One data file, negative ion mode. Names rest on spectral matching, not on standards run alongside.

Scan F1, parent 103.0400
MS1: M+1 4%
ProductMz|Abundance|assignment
41.003|28|C2HO-
41.998|4|
43.001|1|
57.034|22|C3H5O-
59.013|100|C2H3O2-
73.029|5|C3H5O2-
103.040|10|precursor
Interpretation: Composition C4H7O3-; not identified further. RT = 6.6 min CE 35.

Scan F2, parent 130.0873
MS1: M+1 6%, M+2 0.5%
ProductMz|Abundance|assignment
41.998|2|CNO-
44.998|3|CHO2-
58.029|1|C2H4NO-
82.066|1|C5H8N-
84.081|2|C5H10N-
88.040|1|C3H6NO2-
107.058|1|
126.143|1|
130.087|100|precursor
Interpretation: Composition C6H12NO2-; not identified further. RT = 6.7 min CE 35.

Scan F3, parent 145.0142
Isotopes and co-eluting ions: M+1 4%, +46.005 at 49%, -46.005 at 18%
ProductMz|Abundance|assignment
41.003|43|C2HO-
43.018|54|C2H3O-
55.019|21|C3H3O-
59.013|47|C2H3O2-
71.013|100|C3H3O2-
87.008|62|C3H3O3-
99.081|10|
100.933|16|
101.060|10|
115.003|16|C4H3O4-
Interpretation: Composition C5H5O5-; not identified further. RT = 6.7 min CE 35.

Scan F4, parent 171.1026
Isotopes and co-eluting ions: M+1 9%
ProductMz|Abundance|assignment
41.003|17|C2HO-
41.998|27|
43.019|31|C2H3O-
44.059|14|
44.965|13|
59.013|97|C2H3O2-
73.029|100|C3H5O2-
89.024|93|C3H5O3-
139.033|12|
171.102|61|precursor
Interpretation: Ion C9H15O3-, likely [M-H]- of C9H16O3; structure open. RT = 6.9 min CE 35.
Chance of each structure for C9H16O3 [M-H]-: 3-Hexenyl lactate, CCC=CCCOC(=O)C(C)O (0.39); 5-methyl-2-pentyl-1,3-dioxolan-4-one, CCCCCC1OC(=O)C(C)O1 (0.03); none of these (0.58)

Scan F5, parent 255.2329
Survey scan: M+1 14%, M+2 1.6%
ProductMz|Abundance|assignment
59.013|100|C2H3O2-
60.017|1|
75.008|2|
156.990|2|
255.232|5|precursor
Interpretation: Ion C16H31O2-, likely [M-H]- of C16H32O2; structure open. Likely class: Fatty Acyls. RT = 7.0 min CE 35.
Chance of each structure for C16H32O2 [M-H]-: Palmitic acid, CCCCCCCCCCCCCCCC(=O)O (0.30); Tetradecyl acetate, CCCCCCCCCCCCCCOC(C)=O (0.07); none of these (0.63)

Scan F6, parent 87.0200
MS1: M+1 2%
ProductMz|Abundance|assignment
41.003|19|
41.014|31|
41.998|7|CNO-
43.030|100|
48.956|4|
60.933|4|
87.020|51|precursor
Interpretation: Composition C2H3N2O2-; not identified further. RT = 7.0 min CE 35.

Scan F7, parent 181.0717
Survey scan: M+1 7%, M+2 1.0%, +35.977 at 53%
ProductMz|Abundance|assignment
41.003|11|C2HO-
43.018|15|C2H3O-
55.019|15|C3H3O-
59.013|100|C2H3O2-
71.013|82|C3H3O2-
73.029|12|C3H5O2-
85.029|9|C4H5O2-
89.024|11|C3H5O3-
101.024|24|C4H5O3-
181.071|7|precursor
Interpretation: Formula C6H14O6, ion [M-H]-. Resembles Mannitol (OCC(O)C(O)C(O)C(O)CO) but not peak for peak; possibly an isomer. RT = 7.2 min CE 35.

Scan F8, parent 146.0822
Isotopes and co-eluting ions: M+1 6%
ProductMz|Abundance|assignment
41.003|10|C2HO-
41.998|4|CNO-
42.035|3|
57.034|100|C3H5O-
69.034|11|C4H5O-
82.029|3|
86.061|3|
88.040|3|
128.071|13|C6H10NO2-
146.082|35|precursor
Interpretation: Composition C6H12NO3-; not identified further. RT = 7.2 min CE 35.

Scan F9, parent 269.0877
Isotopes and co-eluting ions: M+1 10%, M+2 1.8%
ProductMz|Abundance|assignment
59.013|3|
71.013|1|
89.024|100|C3H5O3-
Interpretation: Composition C9H17O9-; not identified further. RT = 7.2 min CE 35.

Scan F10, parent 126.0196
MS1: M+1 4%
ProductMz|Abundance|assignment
41.014|3|
41.065|2|
41.998|23|CNO-
52.019|2|
54.035|1|
82.029|100|C4H4NO-
126.019|2|precursor
Interpretation: Ion C5H4NO3-, likely [M-H]- of C5H5NO3; structure open. RT = 7.2 min CE 35.
Chance of each structure for C5H5NO3 [M-H]-: 5-oxo-1,2-dihydropyrrole-3-carboxylic acid, O=C1C=C(C(=O)O)CN1 (0.24); 1H-Pyrrole-2-carboxylic acid, 4,5-dihydro-5-oxo-, O=C1CC=C(C(=O)O)N1 (0.05); 4-isocyanatobut-2-enoic acid, O=C=NCC=CC(=O)O (0.04); none of these (0.67)

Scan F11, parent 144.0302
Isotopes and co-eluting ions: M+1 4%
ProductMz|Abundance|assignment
41.998|70|CNO-
44.014|2|
52.019|11|C3H2N-
54.035|3|
55.019|2|
61.988|11|
72.045|13|C3H6NO-
74.024|2|
82.029|100|C4H4NO-
126.019|10|C5H4NO3-
Interpretation: Composition C5H6NO4-; not identified further. RT = 7.2 min CE 35.

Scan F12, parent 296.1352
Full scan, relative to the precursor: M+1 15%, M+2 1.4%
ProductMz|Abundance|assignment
59.013|20|C2H3O2-
71.013|10|C3H3O2-
74.024|4|
89.024|6|C3H5O3-
101.024|4|C4H5O3-
113.024|2|
116.009|2|
116.035|6|C4H6NO3-
116.071|100|C5H10NO2-
119.034|2|
Interpretation: Ion formula probably C11H22NO8-. RT = 7.2 min CE 35.

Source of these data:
Species: Homo sapiens
Instrument: Thermo Orbitrap Fusion Lumos Tribrid
Material: bone marrow serum
Time: day 28 after CAR T infusion
Treatment: CD19 CAR T cell therapy
Clinical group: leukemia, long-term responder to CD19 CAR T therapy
Method: HILIC negative
This injection: sample source: Bone marrow serum
Project: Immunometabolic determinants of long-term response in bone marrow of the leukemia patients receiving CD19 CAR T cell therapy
